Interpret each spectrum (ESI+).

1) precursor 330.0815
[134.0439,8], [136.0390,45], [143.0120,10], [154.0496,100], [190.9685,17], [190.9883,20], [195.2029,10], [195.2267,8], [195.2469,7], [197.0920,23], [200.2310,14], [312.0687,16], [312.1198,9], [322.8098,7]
The ion is C13H16NO9+. Class: Organooxygen compounds. Estimated probability 0.96. Observed at 132 s.
Peaks:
134.0439: C4H8NO4+
136.0390: C7H6NO2+
154.0496: C7H8NO3+
190.9685: C4HNO8+•

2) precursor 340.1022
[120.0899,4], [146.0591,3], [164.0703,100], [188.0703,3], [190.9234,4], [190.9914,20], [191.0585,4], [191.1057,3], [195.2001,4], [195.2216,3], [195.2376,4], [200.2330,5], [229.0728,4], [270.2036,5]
The ion is C15H18NO8+. Estimated probability 0.90. Observed at 132 s.
Peaks:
164.0703: C9H10NO2+

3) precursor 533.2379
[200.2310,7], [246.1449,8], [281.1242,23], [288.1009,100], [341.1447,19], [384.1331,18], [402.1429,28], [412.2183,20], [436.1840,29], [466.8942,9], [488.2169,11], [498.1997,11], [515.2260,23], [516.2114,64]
C21H37N6O8S+; most likely C21H36N6O8S as [M+H]+. No structure assigned. Class: Polypeptides. Estimated probability 0.97. Observed at 146 s.
Peaks:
246.1449: C10H20N3O4+
281.1242: C12H17N4O4+
341.1447: C14H21N4O6+
384.1331: C15H22N5O5S+
402.1429: C15H24N5O6S+
412.2183: C18H30N5O6+
436.1840: C16H30N5O7S+
488.2169: C20H34N5O7S+
498.1997: C21H32N5O7S+
515.2260: C21H35N6O7S+
516.2114: C21H34N5O8S+

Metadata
Sample origin: Homo sapiens
MS platform: LTQ Orbitrap
Method: positive ionization, DDA, LTQ Orbitrap
Material: urine
Time: 0 min
Treatment: bilberry (Vaccinium myrtillus) supplement
Dataset: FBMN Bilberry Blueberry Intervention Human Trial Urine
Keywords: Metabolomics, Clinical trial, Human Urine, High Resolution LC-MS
